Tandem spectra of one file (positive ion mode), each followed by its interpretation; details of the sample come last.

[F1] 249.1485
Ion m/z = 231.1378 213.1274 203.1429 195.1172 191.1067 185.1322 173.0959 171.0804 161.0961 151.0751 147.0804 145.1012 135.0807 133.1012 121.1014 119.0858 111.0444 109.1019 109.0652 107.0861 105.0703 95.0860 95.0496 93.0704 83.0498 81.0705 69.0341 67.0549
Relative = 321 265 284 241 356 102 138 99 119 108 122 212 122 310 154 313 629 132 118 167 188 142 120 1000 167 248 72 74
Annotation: The ion is C15H21O3+. tR 3.0 min.
Peaks:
231.1378 C15H19O2+ loss of H2O
213.1274 C15H17O+ loss of 2 H2O
203.1429 C14H19O+ loss of CH2O2
195.1172 C15H15+ loss of 3 H2O
191.1067 C12H15O2+ loss of C3H6O
185.1322 C14H17+ loss of CH2O2 + H2O
173.0959 C12H13O+ loss of C3H8O2
171.0804 C12H11O+ loss of C3H10O2
161.0961 C11H13O+ loss of C4H8O2
151.0751 C9H11O2+ loss of C6H10O
147.0804 C10H11O+
145.1012 C11H13+
135.0807 C9H11O+
133.1012 C10H13+
121.1014 C9H13+
119.0858 C9H11+
111.0444 C6H7O2+
109.1019 C8H13+
109.0652 C7H9O+
107.0861 C8H11+
105.0703 C8H9+
95.0860 C7H11+
95.0496 C6H7O+
93.0704 C7H9+
83.0498 C5H7O+
81.0705 C6H9+
69.0341 C4H5O+
67.0549 C5H7+

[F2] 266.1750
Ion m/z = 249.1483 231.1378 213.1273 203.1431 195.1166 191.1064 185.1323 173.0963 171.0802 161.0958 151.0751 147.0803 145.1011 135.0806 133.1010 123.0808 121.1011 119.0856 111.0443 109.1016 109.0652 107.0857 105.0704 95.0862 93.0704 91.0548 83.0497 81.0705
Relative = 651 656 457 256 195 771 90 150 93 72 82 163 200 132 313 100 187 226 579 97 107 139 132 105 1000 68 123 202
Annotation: The ion is C15H24NO3+. This ion alone may not settle the call. tR 3.0 min.
Peaks:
249.1483 C15H21O3+ loss of NH3
231.1378 C15H19O2+ loss of H2O + NH3
213.1273 C15H17O+ loss of 2 H2O + NH3
203.1431 C14H19O+ loss of CH5NO2
195.1166 C15H15+ loss of H9NO3
191.1064 C12H15O2+ loss of C3H9NO
185.1323 C14H17+ loss of CH7NO3
173.0963 C12H13O+ loss of C3H11NO2
171.0802 C12H11O+ loss of C3H13NO2
161.0958 C11H13O+
151.0751 C9H11O2+
147.0803 C10H11O+
145.1011 C11H13+
135.0806 C9H11O+
133.1010 C10H13+
123.0808 C8H11O+
121.1011 C9H13+
119.0856 C9H11+
111.0443 C6H7O2+
109.1016 C8H13+
109.0652 C7H9O+
107.0857 C8H11+
105.0704 C8H9+
95.0862 C7H11+
93.0704 C7H9+
91.0548 C7H7+
83.0497 C5H7O+
81.0705 C6H9+

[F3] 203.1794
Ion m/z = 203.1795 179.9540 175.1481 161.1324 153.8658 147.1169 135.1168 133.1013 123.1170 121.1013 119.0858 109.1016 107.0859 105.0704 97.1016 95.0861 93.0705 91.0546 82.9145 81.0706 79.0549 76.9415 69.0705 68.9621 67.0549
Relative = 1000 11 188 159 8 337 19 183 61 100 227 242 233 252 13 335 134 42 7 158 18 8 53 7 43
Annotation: The ion is C15H23+. tR 3.0 min.
Peaks:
203.1795 C15H23+ (precursor)
175.1481 C13H19+ loss of C2H4
161.1324 C12H17+ loss of C3H6
147.1169 C11H15+ loss of C4H8
135.1168 C10H15+ loss of C5H8
133.1013 C10H13+ loss of C5H10
123.1170 C9H15+ loss of C6H8
121.1013 C9H13+ loss of C6H10
119.0858 C9H11+ loss of C6H12
109.1016 C8H13+ loss of C7H10
107.0859 C8H11+ loss of C7H12
105.0704 C8H9+ loss of C7H14
95.0861 C7H11+
93.0705 C7H9+
91.0546 C7H7+
81.0706 C6H9+
79.0549 C6H7+
69.0705 C5H9+
67.0549 C5H7+

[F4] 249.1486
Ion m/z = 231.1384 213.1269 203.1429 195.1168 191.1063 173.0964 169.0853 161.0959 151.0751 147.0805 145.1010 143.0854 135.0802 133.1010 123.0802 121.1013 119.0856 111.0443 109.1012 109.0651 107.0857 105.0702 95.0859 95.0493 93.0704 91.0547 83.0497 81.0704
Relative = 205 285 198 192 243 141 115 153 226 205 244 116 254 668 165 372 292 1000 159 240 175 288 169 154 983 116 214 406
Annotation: The ion is C15H21O3+. tR 3.0 min.
Peaks:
231.1384 C15H19O2+ loss of H2O
213.1269 C15H17O+ loss of 2 H2O
203.1429 C14H19O+ loss of CH2O2
195.1168 C15H15+ loss of 3 H2O
191.1063 C12H15O2+ loss of C3H6O
173.0964 C12H13O+ loss of C3H8O2
169.0853 C9H13O3+ loss of C6H8
161.0959 C11H13O+ loss of C4H8O2
151.0751 C9H11O2+ loss of C6H10O
147.0805 C10H11O+
145.1010 C11H13+
143.0854 C11H11+
135.0802 C9H11O+
133.1010 C10H13+
123.0802 C8H11O+
121.1013 C9H13+
119.0856 C9H11+
111.0443 C6H7O2+
109.1012 C8H13+
109.0651 C7H9O+
107.0857 C8H11+
105.0702 C8H9+
95.0859 C7H11+
95.0493 C6H7O+
93.0704 C7H9+
91.0547 C7H7+
83.0497 C5H7O+
81.0704 C6H9+

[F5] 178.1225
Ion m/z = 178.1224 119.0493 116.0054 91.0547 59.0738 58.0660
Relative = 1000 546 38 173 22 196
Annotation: The ion is C11H16NO+. Class: Benzene and substituted derivatives. tR 3.1 min.
Possible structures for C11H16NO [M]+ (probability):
0.34 (3-formylphenyl)methyl-trimethylazanium, C[N+](C)(C)Cc1cccc(C=O)c1
0.27 (2-formylphenyl)methyl-trimethylazanium, C[N+](C)(C)Cc1ccccc1C=O
0.16 trimethyl(phenacyl)azanium, C[N+](C)(C)CC(=O)c1ccccc1
0.04 (4-formylphenyl)methyl-trimethylazanium, C[N+](C)(C)Cc1ccc(C=O)cc1
0.19 other
Peaks:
178.1224 C11H16NO+ (precursor)
119.0493 C8H7O+ loss of C3H9N
91.0547 C7H7+ loss of C4H9NO
58.0660 C3H8N+

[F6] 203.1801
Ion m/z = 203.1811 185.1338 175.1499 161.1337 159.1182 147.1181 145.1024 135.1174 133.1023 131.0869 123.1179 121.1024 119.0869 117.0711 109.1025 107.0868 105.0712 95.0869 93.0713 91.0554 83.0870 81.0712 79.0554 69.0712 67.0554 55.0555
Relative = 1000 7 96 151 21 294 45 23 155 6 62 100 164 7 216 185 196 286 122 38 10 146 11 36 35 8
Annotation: The ion is C15H23+. tR 3.1 min.
Peaks:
203.1811 C15H23+ (precursor)
175.1499 C13H19+ loss of C2H4
161.1337 C12H17+ loss of C3H6
159.1182 C12H15+ loss of C3H8
147.1181 C11H15+ loss of C4H8
145.1024 C11H13+ loss of C4H10
135.1174 C10H15+ loss of C5H8
133.1023 C10H13+ loss of C5H10
123.1179 C9H15+ loss of C6H8
121.1024 C9H13+ loss of C6H10
119.0869 C9H11+ loss of C6H12
109.1025 C8H13+ loss of C7H10
107.0868 C8H11+ loss of C7H12
105.0712 C8H9+ loss of C7H14
95.0869 C7H11+
93.0713 C7H9+
91.0554 C7H7+
81.0712 C6H9+
69.0712 C5H9+
67.0554 C5H7+

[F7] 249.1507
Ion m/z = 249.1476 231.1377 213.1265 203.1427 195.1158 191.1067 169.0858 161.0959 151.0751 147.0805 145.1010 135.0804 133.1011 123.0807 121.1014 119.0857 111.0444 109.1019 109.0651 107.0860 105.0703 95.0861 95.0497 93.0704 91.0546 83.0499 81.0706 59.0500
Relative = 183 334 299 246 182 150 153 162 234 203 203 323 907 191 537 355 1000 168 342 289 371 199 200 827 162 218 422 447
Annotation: The ion is C15H21O3+. May be an in-source fragment of F2. tR 3.1 min.
Peaks:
249.1476 C15H21O3+ (precursor)
231.1377 C15H19O2+ loss of H2O
213.1265 C15H17O+ loss of 2 H2O
203.1427 C14H19O+ loss of CH2O2
195.1158 C15H15+ loss of 3 H2O
191.1067 C12H15O2+ loss of C3H6O
169.0858 C9H13O3+ loss of C6H8
161.0959 C11H13O+ loss of C4H8O2
151.0751 C9H11O2+ loss of C6H10O
147.0805 C10H11O+
145.1010 C11H13+
135.0804 C9H11O+
133.1011 C10H13+
123.0807 C8H11O+
121.1014 C9H13+
119.0857 C9H11+
111.0444 C6H7O2+
109.1019 C8H13+
109.0651 C7H9O+
107.0860 C8H11+
105.0703 C8H9+
95.0861 C7H11+
95.0497 C6H7O+
93.0704 C7H9+
91.0546 C7H7+
83.0499 C5H7O+
81.0706 C6H9+
59.0500 C3H7O+

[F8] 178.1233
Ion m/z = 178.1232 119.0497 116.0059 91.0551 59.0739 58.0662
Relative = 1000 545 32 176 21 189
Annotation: The ion is C11H16NO+. Class: Benzene and substituted derivatives. tR 3.1 min.
Possible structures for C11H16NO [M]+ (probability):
0.34 (3-formylphenyl)methyl-trimethylazanium, C[N+](C)(C)Cc1cccc(C=O)c1
0.27 (2-formylphenyl)methyl-trimethylazanium, C[N+](C)(C)Cc1ccccc1C=O
0.16 trimethyl(phenacyl)azanium, C[N+](C)(C)CC(=O)c1ccccc1
0.04 (4-formylphenyl)methyl-trimethylazanium, C[N+](C)(C)Cc1ccc(C=O)cc1
0.19 other
Peaks:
178.1232 C11H16NO+ (precursor)
119.0497 C8H7O+ loss of C3H9N
91.0551 C7H7+ loss of C4H9NO
58.0662 C3H8N+

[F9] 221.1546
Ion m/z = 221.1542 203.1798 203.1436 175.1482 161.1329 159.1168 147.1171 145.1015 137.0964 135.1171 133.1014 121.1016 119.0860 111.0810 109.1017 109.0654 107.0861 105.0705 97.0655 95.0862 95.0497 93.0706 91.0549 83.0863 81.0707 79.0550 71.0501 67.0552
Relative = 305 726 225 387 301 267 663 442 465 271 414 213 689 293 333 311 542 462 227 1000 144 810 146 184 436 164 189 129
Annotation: The ion is C14H21O2+. tR 3.1 min.
Peaks:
221.1542 C14H21O2+ (precursor)
203.1436 C14H19O+ loss of H2O
175.1482 C13H19+ loss of CH2O2
161.1329 C12H17+ loss of C2H4O2
159.1168 C12H15+ loss of C2H6O2
147.1171 C11H15+ loss of C3H6O2
145.1015 C11H13+ loss of C3H8O2
137.0964 C9H13O+ loss of C5H8O
135.1171 C10H15+ loss of C4H6O2
133.1014 C10H13+ loss of C4H8O2
121.1016 C9H13+
119.0860 C9H11+
111.0810 C7H11O+
109.1017 C8H13+
109.0654 C7H9O+
107.0861 C8H11+
105.0705 C8H9+
97.0655 C6H9O+
95.0862 C7H11+
95.0497 C6H7O+
93.0706 C7H9+
91.0549 C7H7+
83.0863 C6H11+
81.0707 C6H9+
79.0550 C6H7+
71.0501 C4H7O+
67.0552 C5H7+

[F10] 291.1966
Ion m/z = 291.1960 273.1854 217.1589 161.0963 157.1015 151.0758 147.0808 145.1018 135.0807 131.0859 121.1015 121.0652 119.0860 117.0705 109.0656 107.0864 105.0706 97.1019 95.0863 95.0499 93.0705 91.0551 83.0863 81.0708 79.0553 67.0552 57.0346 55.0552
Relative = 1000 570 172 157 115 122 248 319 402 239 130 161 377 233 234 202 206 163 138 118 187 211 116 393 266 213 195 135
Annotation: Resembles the [M+H-H2O]+ spectrum of FA 18:3;O2 (m/z 293.2111); the precursor differs by -H2. 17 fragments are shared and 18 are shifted. Ion formula C18H27O3+. The formula is firmer than the structure. tR 3.1 min.
Peaks:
291.1960 C18H27O3+ (precursor)
273.1854 C18H25O2+ loss of H2O
161.0963 C11H13O+
157.1015 C12H13+
147.0808 C10H11O+
145.1018 C11H13+
135.0807 C9H11O+
131.0859 C10H11+
121.1015 C9H13+
121.0652 C8H9O+
119.0860 C9H11+
117.0705 C9H9+
109.0656 C7H9O+
107.0864 C8H11+
105.0706 C8H9+
97.1019 C7H13+
95.0863 C7H11+
95.0499 C6H7O+
93.0705 C7H9+
91.0551 C7H7+
83.0863 C6H11+
81.0708 C6H9+
79.0553 C6H7+
67.0552 C5H7+
57.0346 C3H5O+
55.0552 C4H7+

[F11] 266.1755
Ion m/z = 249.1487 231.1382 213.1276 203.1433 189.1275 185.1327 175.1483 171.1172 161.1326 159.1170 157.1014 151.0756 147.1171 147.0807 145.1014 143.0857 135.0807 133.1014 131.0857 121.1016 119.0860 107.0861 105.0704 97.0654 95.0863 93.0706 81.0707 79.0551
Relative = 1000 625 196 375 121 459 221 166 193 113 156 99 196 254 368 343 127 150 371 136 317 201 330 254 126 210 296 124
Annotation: Ion C15H24NO3+, likely [M+NH4]+ of C15H20O3; structure open. Class: Prenol lipids. tR 3.1 min.
Peaks:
249.1487 C15H21O3+ loss of NH3
231.1382 C15H19O2+ loss of H2O + NH3
213.1276 C15H17O+ loss of 2 H2O + NH3
203.1433 C14H19O+ loss of CH5NO2
189.1275 C13H17O+ loss of C2H7NO2
185.1327 C14H17+ loss of CH7NO3
175.1483 C13H19+ loss of C2H5NO3
171.1172 C13H15+ loss of C2H9NO3
161.1326 C12H17+
159.1170 C12H15+
157.1014 C12H13+
151.0756 C9H11O2+
147.1171 C11H15+
147.0807 C10H11O+
145.1014 C11H13+
143.0857 C11H11+
135.0807 C9H11O+
133.1014 C10H13+
131.0857 C10H11+
121.1016 C9H13+
119.0860 C9H11+
107.0861 C8H11+
105.0704 C8H9+
97.0654 C6H9O+
95.0863 C7H11+
93.0706 C7H9+
81.0707 C6H9+
79.0551 C6H7+

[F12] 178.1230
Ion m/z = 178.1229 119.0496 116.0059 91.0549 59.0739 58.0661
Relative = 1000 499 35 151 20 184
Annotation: The ion is C11H16NO+. Class: Benzene and substituted derivatives. tR 3.1 min.
Possible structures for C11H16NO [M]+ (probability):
0.34 (3-formylphenyl)methyl-trimethylazanium, C[N+](C)(C)Cc1cccc(C=O)c1
0.27 (2-formylphenyl)methyl-trimethylazanium, C[N+](C)(C)Cc1ccccc1C=O
0.16 trimethyl(phenacyl)azanium, C[N+](C)(C)CC(=O)c1ccccc1
0.04 (4-formylphenyl)methyl-trimethylazanium, C[N+](C)(C)Cc1ccc(C=O)cc1
0.19 other
Peaks:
178.1229 C11H16NO+ (precursor)
119.0496 C8H7O+ loss of C3H9N
91.0549 C7H7+ loss of C4H9NO
58.0661 C3H8N+

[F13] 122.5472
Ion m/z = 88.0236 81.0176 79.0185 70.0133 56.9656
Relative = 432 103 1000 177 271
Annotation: Unknown. tR 3.2 min.

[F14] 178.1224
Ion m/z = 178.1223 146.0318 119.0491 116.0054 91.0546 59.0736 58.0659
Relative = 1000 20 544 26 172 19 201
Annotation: The ion is C11H16NO+. Class: Benzene and substituted derivatives. tR 3.2 min.
Possible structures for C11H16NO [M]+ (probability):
0.34 (3-formylphenyl)methyl-trimethylazanium, C[N+](C)(C)Cc1cccc(C=O)c1
0.27 (2-formylphenyl)methyl-trimethylazanium, C[N+](C)(C)Cc1ccccc1C=O
0.16 trimethyl(phenacyl)azanium, C[N+](C)(C)CC(=O)c1ccccc1
0.04 (4-formylphenyl)methyl-trimethylazanium, C[N+](C)(C)Cc1ccc(C=O)cc1
0.19 other
Peaks:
178.1223 C11H16NO+ (precursor)
119.0491 C8H7O+ loss of C3H9N
91.0546 C7H7+ loss of C4H9NO
58.0659 C3H8N+

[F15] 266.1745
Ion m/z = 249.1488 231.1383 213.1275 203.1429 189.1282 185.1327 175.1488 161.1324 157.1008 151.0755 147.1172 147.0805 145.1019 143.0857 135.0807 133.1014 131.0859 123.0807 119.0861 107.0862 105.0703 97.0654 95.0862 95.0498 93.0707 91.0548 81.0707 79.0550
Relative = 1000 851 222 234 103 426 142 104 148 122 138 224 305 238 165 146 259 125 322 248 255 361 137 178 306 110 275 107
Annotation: Ion C15H24NO3+, likely [M+NH4]+ of C15H20O3; structure open. Class: Prenol lipids. tR 3.2 min.
Peaks:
249.1488 C15H21O3+ loss of NH3
231.1383 C15H19O2+ loss of H2O + NH3
213.1275 C15H17O+ loss of 2 H2O + NH3
203.1429 C14H19O+ loss of CH5NO2
189.1282 C13H17O+ loss of C2H7NO2
185.1327 C14H17+ loss of CH7NO3
175.1488 C13H19+ loss of C2H5NO3
161.1324 C12H17+
157.1008 C12H13+
151.0755 C9H11O2+
147.1172 C11H15+
147.0805 C10H11O+
145.1019 C11H13+
143.0857 C11H11+
135.0807 C9H11O+
133.1014 C10H13+
131.0859 C10H11+
123.0807 C8H11O+
119.0861 C9H11+
107.0862 C8H11+
105.0703 C8H9+
97.0654 C6H9O+
95.0862 C7H11+
95.0498 C6H7O+
93.0707 C7H9+
91.0548 C7H7+
81.0707 C6H9+
79.0550 C6H7+

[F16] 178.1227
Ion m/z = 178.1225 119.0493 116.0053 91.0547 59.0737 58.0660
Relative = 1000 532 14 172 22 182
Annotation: The ion is C11H16NO+. Class: Benzene and substituted derivatives. tR 3.3 min.
Possible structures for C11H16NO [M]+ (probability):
0.34 (3-formylphenyl)methyl-trimethylazanium, C[N+](C)(C)Cc1cccc(C=O)c1
0.27 (2-formylphenyl)methyl-trimethylazanium, C[N+](C)(C)Cc1ccccc1C=O
0.16 trimethyl(phenacyl)azanium, C[N+](C)(C)CC(=O)c1ccccc1
0.04 (4-formylphenyl)methyl-trimethylazanium, C[N+](C)(C)Cc1ccc(C=O)cc1
0.19 other
Peaks:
178.1225 C11H16NO+ (precursor)
119.0493 C8H7O+ loss of C3H9N
91.0547 C7H7+ loss of C4H9NO
58.0660 C3H8N+

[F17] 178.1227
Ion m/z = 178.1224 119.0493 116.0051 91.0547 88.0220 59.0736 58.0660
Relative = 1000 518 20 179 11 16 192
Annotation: The ion is C11H16NO+. Class: Benzene and substituted derivatives. tR 3.3 min.
Possible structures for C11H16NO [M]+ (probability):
0.34 (3-formylphenyl)methyl-trimethylazanium, C[N+](C)(C)Cc1cccc(C=O)c1
0.27 (2-formylphenyl)methyl-trimethylazanium, C[N+](C)(C)Cc1ccccc1C=O
0.16 trimethyl(phenacyl)azanium, C[N+](C)(C)CC(=O)c1ccccc1
0.04 (4-formylphenyl)methyl-trimethylazanium, C[N+](C)(C)Cc1ccc(C=O)cc1
0.19 other
Peaks:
178.1224 C11H16NO+ (precursor)
119.0493 C8H7O+ loss of C3H9N
91.0547 C7H7+ loss of C4H9NO
58.0660 C3H8N+

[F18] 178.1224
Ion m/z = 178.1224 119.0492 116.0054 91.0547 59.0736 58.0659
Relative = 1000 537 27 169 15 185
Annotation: The ion is C11H16NO+. Class: Benzene and substituted derivatives. tR 3.4 min.
Possible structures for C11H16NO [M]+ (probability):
0.34 (3-formylphenyl)methyl-trimethylazanium, C[N+](C)(C)Cc1cccc(C=O)c1
0.27 (2-formylphenyl)methyl-trimethylazanium, C[N+](C)(C)Cc1ccccc1C=O
0.16 trimethyl(phenacyl)azanium, C[N+](C)(C)CC(=O)c1ccccc1
0.04 (4-formylphenyl)methyl-trimethylazanium, C[N+](C)(C)Cc1ccc(C=O)cc1
0.19 other
Peaks:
178.1224 C11H16NO+ (precursor)
119.0492 C8H7O+ loss of C3H9N
91.0547 C7H7+ loss of C4H9NO
58.0659 C3H8N+

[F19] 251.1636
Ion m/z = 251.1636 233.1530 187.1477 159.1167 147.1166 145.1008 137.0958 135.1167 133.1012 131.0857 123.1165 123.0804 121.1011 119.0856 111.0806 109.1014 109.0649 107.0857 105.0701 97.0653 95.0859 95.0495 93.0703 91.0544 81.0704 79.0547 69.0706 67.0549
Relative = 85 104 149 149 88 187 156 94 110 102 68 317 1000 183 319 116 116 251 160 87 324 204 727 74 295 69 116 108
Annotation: Ion C15H23O3+, likely [M+H]+ of C15H22O3; structure open. tR 3.4 min.
Peaks:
251.1636 C15H23O3+ (precursor)
233.1530 C15H21O2+ loss of H2O
187.1477 C14H19+ loss of CH2O2 + H2O
159.1167 C12H15+ loss of C3H8O3
147.1166 C11H15+
145.1008 C11H13+
137.0958 C9H13O+
135.1167 C10H15+
133.1012 C10H13+
131.0857 C10H11+
123.1165 C9H15+
123.0804 C8H11O+
121.1011 C9H13+
119.0856 C9H11+
111.0806 C7H11O+
109.1014 C8H13+
109.0649 C7H9O+
107.0857 C8H11+
105.0701 C8H9+
97.0653 C6H9O+
95.0859 C7H11+
95.0495 C6H7O+
93.0703 C7H9+
91.0544 C7H7+
81.0704 C6H9+
79.0547 C6H7+
69.0706 C5H9+
67.0549 C5H7+

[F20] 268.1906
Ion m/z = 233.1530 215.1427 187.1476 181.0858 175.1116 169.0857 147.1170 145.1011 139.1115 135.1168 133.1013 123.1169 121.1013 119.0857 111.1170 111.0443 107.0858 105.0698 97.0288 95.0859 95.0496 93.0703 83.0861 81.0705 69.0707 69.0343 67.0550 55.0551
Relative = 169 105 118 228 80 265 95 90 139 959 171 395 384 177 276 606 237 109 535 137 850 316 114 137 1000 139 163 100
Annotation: The ion is C15H26NO3+. tR 3.4 min.
Peaks:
233.1530 C15H21O2+ loss of H2O + NH3
215.1427 C15H19O+ loss of 2 H2O + NH3
187.1476 C14H19+ loss of CH7NO3
181.0858 C10H13O3+ loss of C5H13N
175.1116 C12H15O+ loss of C3H11NO2
169.0857 C9H13O3+ loss of C6H13N
147.1170 C11H15+
145.1011 C11H13+
139.1115 C9H15O+
135.1168 C10H15+
133.1013 C10H13+
123.1169 C9H15+
121.1013 C9H13+
119.0857 C9H11+
111.1170 C8H15+
111.0443 C6H7O2+
107.0858 C8H11+
105.0698 C8H9+
97.0288 C5H5O2+
95.0859 C7H11+
95.0496 C6H7O+
93.0703 C7H9+
83.0861 C6H11+
81.0705 C6H9+
69.0707 C5H9+
69.0343 C4H5O+
67.0550 C5H7+
55.0551 C4H7+

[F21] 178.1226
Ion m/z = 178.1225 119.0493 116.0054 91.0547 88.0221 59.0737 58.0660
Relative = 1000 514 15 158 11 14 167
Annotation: The ion is C11H16NO+. Class: Benzene and substituted derivatives. tR 3.4 min.
Possible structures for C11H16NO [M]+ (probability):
0.34 (3-formylphenyl)methyl-trimethylazanium, C[N+](C)(C)Cc1cccc(C=O)c1
0.27 (2-formylphenyl)methyl-trimethylazanium, C[N+](C)(C)Cc1ccccc1C=O
0.16 trimethyl(phenacyl)azanium, C[N+](C)(C)CC(=O)c1ccccc1
0.04 (4-formylphenyl)methyl-trimethylazanium, C[N+](C)(C)Cc1ccc(C=O)cc1
0.19 other
Peaks:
178.1225 C11H16NO+ (precursor)
119.0493 C8H7O+ loss of C3H9N
91.0547 C7H7+ loss of C4H9NO
58.0660 C3H8N+

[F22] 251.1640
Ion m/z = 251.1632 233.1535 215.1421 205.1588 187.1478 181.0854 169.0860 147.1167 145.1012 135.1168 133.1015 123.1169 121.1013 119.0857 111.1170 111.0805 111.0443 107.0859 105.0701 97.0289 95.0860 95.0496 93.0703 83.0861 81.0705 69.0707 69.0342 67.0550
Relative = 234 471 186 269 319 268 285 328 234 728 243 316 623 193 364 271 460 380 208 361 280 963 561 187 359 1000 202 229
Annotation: Ion C15H23O3+, likely [M+H]+ of C15H22O3; structure open. tR 3.4 min.
Peaks:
251.1632 C15H23O3+ (precursor)
233.1535 C15H21O2+ loss of H2O
215.1421 C15H19O+ loss of 2 H2O
205.1588 C14H21O+ loss of CH2O2
187.1478 C14H19+ loss of CH2O2 + H2O
181.0854 C10H13O3+ loss of C5H10
169.0860 C9H13O3+ loss of C6H10
147.1167 C11H15+
145.1012 C11H13+
135.1168 C10H15+
133.1015 C10H13+
123.1169 C9H15+
121.1013 C9H13+
119.0857 C9H11+
111.1170 C8H15+
111.0805 C7H11O+
111.0443 C6H7O2+
107.0859 C8H11+
105.0701 C8H9+
97.0289 C5H5O2+
95.0860 C7H11+
95.0496 C6H7O+
93.0703 C7H9+
83.0861 C6H11+
81.0705 C6H9+
69.0707 C5H9+
69.0342 C4H5O+
67.0550 C5H7+

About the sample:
Organism or sample type: Globba schomburgkii
Acquired on: Q Exactive
Sample: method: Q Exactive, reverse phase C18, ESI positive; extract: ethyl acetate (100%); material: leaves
Study: sdiv ecometabolomics toydataset
Repository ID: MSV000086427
